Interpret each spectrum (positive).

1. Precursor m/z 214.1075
vs above 50% of base peak: 86.0606 [C4H8NO+]
s 15-50%: 141.0006; 150.0914 [C9H12NO+ (loss of CH2O2 + H2O)]
m 4-15%: 53.0393 [C4H5+]; 83.0498 [C5H7O+]; 87.0447 [C4H7O2+]; 95.0497 [C6H7O+]; 105.0451; 111.0445 [C6H7O2+]; 158.0271; 178.0864 [C10H12NO2+ (loss of 2 H2O)]; 186.1125 [C9H16NO3+ (loss of CO)]
w below 4%: 55.0550; 57.0706; 69.0342; 72.0815; 77.0395; 81.0340; 100.0760; 101.0602; 110.0608; 128.0712; 152.1072; 168.1021; 184.1704; 196.0255; 196.0608; 196.0972
-> Ion formula C10H16NO4+; adduct and structure open. Class: Carboxylic acids and derivatives. Eluted at 1.9 min.

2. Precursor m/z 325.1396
vs above 50% of base peak: 136.0759 [C8H10NO+]
s 15-50%: 124.0759 [C7H10NO+]; 153.1023 [C8H13N2O+]; 155.0705 [C8H11O3+]; 218.1176 [C13H16NO2+]; 250.1442 [C14H20NO3+ (loss of CHNO3)]; 278.1386; 307.1283; 325.1394 [precursor]
m 4-15%: 74.0971 [C4H12N+]; 108.0812 [C7H10N+]; 173.0964 [C12H13O+]; 176.0704 [C10H10NO2+]; 190.0864 [C11H12NO2+]; 190.1226 [C12H16NO+]; 208.0966; 220.0971 [C12H14NO3+]; 221.1294 [C12H17N2O2+]; 230.1178 [C14H16NO2+ (loss of CH5NO4)]; 233.0821 [C13H13O4+ (loss of C2H8N2O2)]; 247.1447 [C14H19N2O2+ (loss of CH2O4)]; 261.0786; 261.1212; 262.1077 [C14H16NO4+ (loss of CH5NO2)]; 265.1176; 279.1341 [C14H19N2O4+ (loss of CH2O2)]; 289.1139; 307.0900
-> Ion formula C15H21N2O6+; adduct and structure open. Eluted at 1.9 min.

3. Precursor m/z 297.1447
vs above 50% of base peak: 297.1459 [precursor]
s 15-50%: 110.0605 [C6H8NO+]; 124.0760 [C7H10NO+]; 161.0964 [C11H13O+]; 208.0972 [C11H14NO3+ (loss of C3H7NO2)]; 235.1077 [C12H15N2O3+ (loss of C2H6O2)]; 251.1031 [C12H15N2O4+ (loss of C2H6O)]; 279.0987; 279.1347 [C14H19N2O4+ (loss of H2O)]
m 4-15%: 105.0702 [C8H9+]; 109.0653 [C7H9O+]; 111.0443 [C6H7O2+]; 119.0859 [C9H11+]; 135.0808 [C9H11O+]; 147.0806 [C10H11O+]; 149.0599 [C9H9O2+]; 163.0756 [C10H11O2+]; 176.0706 [C10H10NO2+]; 177.0913 [C11H13O2+]; 187.0756 [C12H11O2+]; 189.0910 [C12H13O2+]; 191.0700 [C11H11O3+]; 193.0981 [C10H13N2O2+]; 205.0868 [C12H13O3+ (loss of C2H8N2O2)]; 234.0763 [C12H12NO4+ (loss of C2H9NO)]; 234.1126 [C13H16NO3+ (loss of CH5NO2)]; 251.1380; 261.1231
-> Best ion formula, uncertain: C14H21N2O5+. Eluted at 1.9 min.

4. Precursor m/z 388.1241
vs above 50% of base peak: 74.0971 [C4H12N+]
s 15-50%: 218.0850
m 4-15%: 57.0708 [C4H9+]; 119.8552; 138.0560 [C7H8NO2+]; 147.0814 [C10H11O+]; 153.0671; 188.1084 [C12H14NO+]; 214.0902; 217.0853; 218.0599; 289.1102; 303.3187; 307.0822 [C15H15O7+ (loss of CH7NO3)]; 307.1176; 343.1269; 353.1232
-> Ion formula C16H22NO10+; adduct and structure open. Another ion of the same compound would help confirm this. Eluted at 2.0 min.

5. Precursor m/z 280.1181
vs above 50% of base peak: 262.1075 [C14H16NO4+ (loss of H2O)]; 280.1183 [precursor]
s 15-50%: 74.0970 [C4H12N+]; 207.1135; 234.1116
m 4-15%: 105.0703 [C8H9+]; 124.0760 [C7H10NO+]; 148.0755 [C9H10NO+]; 168.1019 [C9H14NO2+]; 174.0912 [C11H12NO+]; 176.1065; 190.0858; 192.1016; 194.0816 [C10H12NO3+ (loss of C4H6O2)]; 194.1538; 202.0869 [C12H12NO2+ (loss of C2H6O3)]; 206.0819 [C11H12NO3+ (loss of C3H6O2)]; 206.1190 [C12H16NO2+ (loss of C2H2O3)]; 208.0977 [C11H14NO3+ (loss of C3H4O2)]; 216.1030 [C13H14NO2+ (loss of CH2O2 + H2O)]; 218.0815 [C12H12NO3+ (loss of C2H6O2)]; 220.0962; 220.1338; 234.0774 [C12H12NO4+ (loss of C2H6O)]; 252.1228; 262.0704; 262.1401; 262.1792
-> Ion formula C14H18NO5+; adduct and structure open. Eluted at 2.0 min.

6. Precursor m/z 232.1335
vs above 50% of base peak: 232.1332 [precursor]
m 4-15%: 111.0808 [C7H11O+]; 186.1279 [C13H16N+ (loss of CH2O2)]; 214.1222
w below 4%: 52.9210; 60.0562; 75.0447 [C3H7O2+]; 82.0664 [C5H8N+]; 84.0447 [C4H6NO+]; 86.0608 [C4H8NO+]; 96.0812 [C6H10N+]; 98.0606 [C5H8NO+]; 100.0758 [C5H10NO+]; 112.0762 [C6H10NO+]; 126.0553 [C6H8NO2+]; 128.0705 [C6H10NO2+]; 140.0708 [C7H10NO2+ (loss of C7H8)]; 149.9388; 158.0963 [C11H12N+ (loss of C3H6O2)]; 160.1120 [C11H14N+ (loss of C3H4O2)]; 174.1282 [C12H16N+ (loss of C2H2O2)]; 188.1447 [C13H18N+ (loss of CO2)]; 204.1032 [C12H14NO2+ (loss of C2H4)]; 204.1380 [C13H18NO+ (loss of CO)]; 204.9575; 214.0497; 214.0879
-> Ion formula C14H18NO2+; adduct and structure open. Eluted at 2.0 min.

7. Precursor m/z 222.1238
vs above 50% of base peak: 180.1020 [C10H14NO2+ (loss of CH2N2)]; 222.1231 [precursor]
m 4-15%: 149.0838 [C9H11NO+•]; 165.0786 [C9H11NO2+•]; 178.0855; 190.0884; 204.1014; 205.0970 [C11H13N2O2+ (loss of NH3)]; 206.0926 [C10H12N3O2+ (loss of CH4)]; 207.0999
w below 4%: 133.1014; 134.0605; 136.0758; 147.0668; 148.0753 [C9H10NO+ (loss of C2H6N2O)]; 148.1118; 150.0912; 162.0551; 162.0916 [C10H12NO+ (loss of CH4N2O)]; 162.1280; 166.0873; 176.0710 [C10H10NO2+ (loss of CH6N2)]; 176.1074; 190.1220; 194.0826; 194.1178; 204.0667; 204.1384
-> C11H16N3O2+; most likely C11H15N3O2 as [M+H]+. No structure assigned. Eluted at 2.1 min.
Candidates for C11H15N3O2 [M+H]+, with the chance of each: 7,8-dimethoxy-4,5-dihydro-1H-1,3-benzodiazepin-2-amine, COc1cc2c(cc1OC)NC(N)=NCC2 43%; 5-(3,4-dimethoxyphenyl)-4,5-dihydro-1H-imidazol-2-amine, COc1ccc(C2CN=C(N)N2)cc1OC 12%; 6,7-dimethoxy-N-methyl-3,4-dihydro-1H-quinazolin-2-imine, CN=C1NCc2cc(OC)c(OC)cc2N1 3%; none of these 42%

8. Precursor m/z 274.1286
vs above 50% of base peak: 111.0445 [C6H7O2+]; 128.0709 [C6H10NO2+]
m 4-15%: 67.0550 [C5H7+]; 82.0660 [C5H8N+]; 83.0499 [C5H7O+]; 95.0499 [C6H7O+]; 99.0447 [C5H7O2+]; 100.0763 [C5H10NO+]; 101.0602 [C5H9O2+]; 110.0603 [C6H8NO+]; 129.0551 [C6H9O3+]; 146.0813 [C6H12NO3+]; 163.0867; 219.2805; 230.1526; 238.1072; 246.1152; 256.1144
w below 4%: 55.0185; 59.0145; 74.0609; 97.9285; 138.0897; 146.0621; 153.8446; 169.1001; 170.0809; 184.0563
-> C12H20NO6+; most likely C12H19NO6 as [M+H]+. No structure assigned. Eluted at 2.1 min.

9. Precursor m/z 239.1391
vs above 50% of base peak: 239.1390 [precursor]
s 15-50%: 153.0662 [C7H9N2O2+ (loss of C5H10O)]
m 4-15%: 89.0603; 124.1124 [C8H14N+]; 147.0805 [C10H11O+ (loss of C2H8N2O2)]; 177.1030 [C10H13N2O+ (loss of C2H6O2)]; 179.1177 [C10H15N2O+ (loss of C2H4O2)]; 195.1134 [C10H15N2O2+ (loss of C2H4O)]; 203.1176 [C12H15N2O+ (loss of 2 H2O)]; 221.1300 [C12H17N2O2+ (loss of H2O)]
w below 4%: 95.0495 [C6H7O+]; 105.0703 [C8H9+]; 119.0856 [C9H11+]; 121.0651 [C8H9O+]; 122.0962 [C8H12N+]; 123.0807 [C8H11O+]; 133.0648 [C9H9O+]; 135.0803 [C9H11O+]; 137.0596 [C8H9O2+]; 150.0915 [C9H12NO+ (loss of C3H7NO2)]; 151.0752 [C9H11O2+ (loss of C3H8N2O)]; 175.0748; 193.0847; 193.1030; 193.1343 [C11H17N2O+ (loss of CH2O2)]; 194.1170; 221.0948; 222.1120
-> C12H19N2O3+; most likely C12H18N2O3 as [M+H]+. No structure assigned. Eluted at 2.1 min.

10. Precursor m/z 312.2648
vs above 50% of base peak: 312.2643 [precursor]
s 15-50%: 100.1126 [C6H14N+]; 168.1749 [C11H22N+]
m 4-15%: 74.0971 [C4H12N+]; 128.0711 [C6H10NO2+]; 209.1652 [C12H21N2O+]; 244.2016; 248.0924; 266.1028; 294.0972; 295.2366
w below 4%: 69.0705 [C5H9+]; 83.0860 [C6H11+]; 98.0969 [C6H12N+]; 100.0760 [C5H10NO+]; 111.0442 [C6H7O2+]; 161.0961 [C11H13O+]; 177.0909; 185.2021 [C11H25N2+]; 192.1019; 204.1014; 210.1493 [C12H20NO2+]; 220.0976; 227.1760 [C12H23N2O2+ (loss of C5H11N)]; 234.0762; 252.0860; 276.0876; 294.1347
-> Best ion formula, uncertain: C17H34N3O2+. Eluted at 2.1 min.

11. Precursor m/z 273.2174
vs above 50% of base peak: 114.1281 [C7H16N+]; 273.2180 [precursor]
m 4-15%: 55.0550 [C4H7+]; 100.1126 [C6H14N+]; 111.0444 [C6H7O2+]; 115.0755 [C6H11O2+]; 131.1546 [C7H19N2+]; 210.1491 [C12H20NO2+ (loss of C2H9NO)]
w below 4%: 83.0496; 83.0863; 97.0651; 110.0607; 114.0917; 115.0953; 129.0552; 143.0706; 157.1014; 167.0703; 171.0807; 182.1540; 185.0971; 199.0755; 199.1123; 218.1861; 223.1816; 227.0708; 227.1075; 241.1907
-> C14H29N2O3+; most likely C14H28N2O3 as [M+H]+. No structure assigned. Class: Fatty Acyls. Eluted at 2.2 min.
Candidates for C14H28N2O3 [M+H]+, with the chance of each: CNCCCCCCNC(=O)CCCCCC(=O)O (in silico) 14%; none of these 86%

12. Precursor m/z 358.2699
vs above 50% of base peak: 100.1125 [C6H14N+]; 114.0917 [C6H12NO+]; 358.2701 [precursor]
s 15-50%: 209.1649 [C12H21N2O+]
m 4-15%: 83.0861 [C6H11+]; 227.1754 [C12H23N2O2+]; 242.1392 [C12H20NO4+]; 322.2494 [C18H32N3O2+ (loss of 2 H2O)]; 340.2595
w below 4%: 55.0549; 69.0705; 96.0811; 97.0655; 111.0445; 115.0758; 117.1391; 132.1026; 139.0872; 196.1702; 206.1173; 210.1498; 213.1963; 214.1440; 218.8023; 224.1293; 226.1914
-> C18H36N3O4+; most likely C18H35N3O4 as [M+H]+. No structure assigned. Class: Fatty Acyls. Eluted at 2.2 min.
Candidates for C18H35N3O4 [M+H]+, with the chance of each: 6-[6-(6-aminohexanoylamino)hexanoylamino]hexanoic acid, NCCCCCC(=O)NCCCCCC(=O)NCCCCCC(=O)O 6%; NCCCCCCNC(=O)CCCCC(=O)NCCCCCC(=O)O (in silico) 5%; none of these 89%

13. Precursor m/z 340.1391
vs above 50% of base peak: 74.0970 [C4H12N+]; 276.0878 [C14H14NO5+ (loss of C2H8O2)]; 294.0981 [C14H16NO6+ (loss of C2H6O)]; 322.0886; 322.1311; 340.1396 [precursor]
s 15-50%: 69.0341 [C4H5O+]; 69.0704 [C5H9+]; 119.0858 [C9H11+]; 140.0698; 161.0961 [C11H13O+]; 175.0749; 194.0824 [C10H12NO3+]; 203.0708 [C12H11O3+]; 204.1021 [C12H14NO2+]; 206.0819 [C11H12NO3+]; 220.0970 [C12H14NO3+]; 222.1123 [C12H16NO3+]; 230.0819 [C13H12NO3+]; 232.0958; 234.0789; 234.1130 [C13H16NO3+]; 248.0924 [C13H14NO4+ (loss of C3H8O3)]; 250.1079 [C13H16NO4+ (loss of C3H6O3)]; 258.0792; 276.1212; 294.1332; 304.1210
-> C16H22NO7+; most likely C16H21NO7 as [M+H]+. No structure assigned. Eluted at 2.3 min.
Candidates for C16H21NO7 [M+H]+, with the chance of each: CCOc1c(OC)cc2c(c1O)C(=O)NC1C2CC(O)C(O)C1O 12%; none of these 88%

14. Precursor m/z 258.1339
vs above 50% of base peak: 112.0761 [C6H10NO+]; 240.1231 [C12H18NO4+ (loss of H2O)]
s 15-50%: 71.0499 [C4H7O+]; 95.0497 [C6H7O+]; 100.0762 [C5H10NO+]; 111.0444 [C6H7O2+]; 113.0602 [C6H9O2+]; 128.0708 [C6H10NO2+]; 130.0864 [C6H12NO2+]; 140.0708 [C7H10NO2+]; 194.1178 [C11H16NO2+ (loss of CH2O2 + H2O)]; 212.1281 [C11H18NO3+ (loss of CH2O2)]; 222.1125 [C12H16NO3+ (loss of 2 H2O)]
m 4-15%: 67.0548 [C5H7+]; 69.0705 [C5H9+]; 83.0497 [C5H7O+]; 84.0815 [C5H10N+]; 94.0657 [C6H8N+]; 101.0602 [C5H9O2+]; 101.0797; 110.0606 [C6H8NO+]; 129.0549 [C6H9O3+]; 176.1069 [C11H14NO+ (loss of CH6O4)]; 204.1023 [C12H14NO2+ (loss of 3 H2O)]
w below 4%: 58.0658; 114.0917; 124.0756; 152.0705
-> Ion formula C12H20NO5+; adduct and structure open. Eluted at 2.3 min.

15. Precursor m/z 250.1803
vs above 50% of base peak: 250.1801 [precursor]
s 15-50%: 91.0548 [C7H7+]
m 4-15%: 58.0659 [C3H8N+]; 122.0968 [C8H12N+]; 158.1176 [C8H16NO2+ (loss of C7H8)]; 161.0963 [C11H13O+ (loss of C4H11NO)]; 190.0872; 204.0662; 204.1023; 232.0981; 232.1322
w below 4%: 83.0862 [C6H11+]; 105.0705 [C8H9+]; 110.0607 [C6H8NO+]; 124.0756 [C7H10NO+]; 133.1019 [C10H13+]; 148.0757 [C9H10NO+]; 160.0762; 162.0907; 176.0725; 176.1082 [C11H14NO+ (loss of C4H10O)]; 178.0865 [C10H12NO2+ (loss of C5H12)]; 178.1598 [C12H20N+ (loss of C3H4O2)]; 186.1278 [C13H16N+ (loss of C2H8O2)]; 204.1382 [C13H18NO+ (loss of C2H6O)]; 206.1189 [C12H16NO2+ (loss of C3H8)]; 222.0787; 222.1125
-> Ion formula C15H24NO2+; adduct and structure open. Eluted at 2.3 min.
Candidates for C15H23NO2 [M+H]+, with the chance of each: 8-(benzylamino)octanoic acid, O=C(O)CCCCCCCNCc1ccccc1 26%; 6-(1-phenylpropan-2-ylamino)hexanoic acid, CC(Cc1ccccc1)NCCCCCC(=O)O 10%; none of these 64%

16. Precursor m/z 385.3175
vs above 50% of base peak: 100.1125 [C6H14N+]; 385.3171 [precursor]
s 15-50%: 74.0970 [C4H12N+]; 142.1228 [C8H16NO+]; 209.1648 [C12H21N2O+]
m 4-15%: 55.0548 [C4H7+]; 72.0451 [C3H6NO+]; 83.0861 [C6H11+]; 159.1495 [C8H19N2O+]; 210.1494 [C12H20NO2+]; 227.1753 [C12H23N2O2+]; 228.1592; 269.1854; 367.3075 [C20H39N4O2+ (loss of H2O)]
w below 4%: 60.0450; 111.0445; 117.1387; 139.0866; 157.1015; 173.0957; 185.0964; 189.0905; 201.0905; 205.0858; 243.1022; 275.0906; 303.0872; 321.0992
-> C20H41N4O3+; most likely C20H40N4O3 as [M+H]+. No structure assigned. Eluted at 2.4 min.

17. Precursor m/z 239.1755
vs above 50% of base peak: 112.1124 [C7H14N+]
s 15-50%: 58.0658 [C3H8N+]; 100.1125 [C6H14N+]; 239.1761 [precursor]
m 4-15%: 55.0549 [C4H7+]; 221.1648 [C13H21N2O+ (loss of H2O)]
w below 4%: 83.0496; 83.0860; 84.0812; 89.0602; 93.0705; 95.0861; 105.0701; 107.0859; 119.0858; 123.0804; 133.0650; 137.0599; 137.0963; 147.0806; 151.0755; 165.0909; 175.0754; 179.0701; 193.0856; 194.1181; 210.1490; 219.8669
-> C13H23N2O2+; most likely C13H22N2O2 as [M+H]+. No structure assigned. Eluted at 2.4 min.

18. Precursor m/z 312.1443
vs above 50% of base peak: 74.0971 [C4H12N+]; 205.1229 [C13H17O2+]
s 15-50%: 220.0980 [C12H14NO3+ (loss of C3H8O3)]; 248.0931 [C13H14NO4+ (loss of C2H8O2)]; 248.1282 [C14H18NO3+ (loss of CH2O2 + H2O)]; 266.1028 [C13H16NO5+ (loss of C2H6O)]; 294.0978; 294.1340 [C15H20NO5+ (loss of H2O)]
m 4-15%: 110.0604 [C6H8NO+]; 119.0860 [C9H11+]; 122.0966 [C8H12N+]; 133.1015 [C10H13+]; 159.1174 [C12H15+]; 161.0963 [C11H13O+]; 163.0759 [C10H11O2+]; 166.0865 [C9H12NO2+]; 176.1065; 178.0862 [C10H12NO2+]; 190.0877 [C11H12NO2+]; 192.1021 [C11H14NO2+]; 202.0874 [C12H12NO2+]; 234.0765 [C12H12NO4+ (loss of C3H10O2)]; 234.1141 [C13H16NO3+ (loss of C2H6O3)]; 252.1230 [C13H18NO4+ (loss of C2H4O2)]; 266.1386; 276.0877; 276.1212; 294.1709
-> Ion formula C15H22NO6+; adduct and structure open. Eluted at 2.5 min.
Candidates for C15H21NO6 [M+H]+, with the chance of each: Domoic acid, CC(=CC=CC(C)C(=O)O)C1CNC(C(=O)O)C1CC(=O)O 9%; CC(C)CC(NC(Cc1ccc(O)c(O)c1)C(=O)O)C(=O)O 6%; O=C(O)CC(C(=O)O)N(C(=O)C1CCCCC1)C(=O)C1CC1 (in silico) 3%; none of these 82%

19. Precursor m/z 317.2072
vs above 50% of base peak: 86.0606 [C4H8NO+]
s 15-50%: 86.0970 [C5H12N+]; 196.1332 [C11H18NO2+]; 214.1436 [C11H20NO3+]
m 4-15%: 69.0706 [C5H9+]; 74.0970 [C4H12N+]; 87.0807 [C5H11O+]; 111.0444 [C6H7O2+]; 112.1124 [C7H14N+]; 128.0707 [C6H10NO2+]; 140.0709 [C7H10NO2+]; 150.0917 [C9H12NO+]; 155.0854 [C12H11+]; 158.1181 [C8H16NO2+]; 168.1379 [C10H18NO+]; 171.0806 [C12H11O+]; 171.1158; 173.0958 [C12H13O+]; 178.0862; 186.1490 [C10H20NO2+]; 197.0965; 199.1119 [C14H15O+]; 217.8066; 229.0861; 243.1021; 271.0973; 299.0977; 299.1389
-> C15H29N2O5+; most likely C15H28N2O5 as [M+H]+. No structure assigned. Eluted at 2.5 min.

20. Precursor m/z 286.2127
vs above 50% of base peak: 142.1228 [C8H16NO+]
s 15-50%: 72.0450 [C3H6NO+]; 100.1125 [C6H14N+]; 159.1493 [C8H19N2O+]; 210.1489 [C12H20NO2+ (loss of C2H8N2O)]; 269.1861 [C14H25N2O3+ (loss of NH3)]
m 4-15%: 60.0451 [C2H6NO+]; 83.0861 [C6H11+]; 100.0761 [C5H10NO+]; 111.0444 [C6H7O2+]; 128.0707 [C6H10NO2+]; 182.1542 [C11H20NO+]; 228.1596 [C12H22NO3+ (loss of C2H6N2)]; 286.2126 [precursor]
w below 4%: 55.0550; 218.7998; 227.1752; 241.1909
-> Ion formula C14H28N3O3+; adduct and structure open. Eluted at 2.6 min.

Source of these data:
Source given for the study: environmental samples
MS platform: Q Exactive HF
Preparation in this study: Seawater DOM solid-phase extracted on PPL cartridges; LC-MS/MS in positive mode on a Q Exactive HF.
This injection: extract: PPL solid-phase extraction; setting: incubation experiment E3; material: seawater dissolved organic matter; method: LC-MS/MS positive mode, Q Exactive HF
Dataset: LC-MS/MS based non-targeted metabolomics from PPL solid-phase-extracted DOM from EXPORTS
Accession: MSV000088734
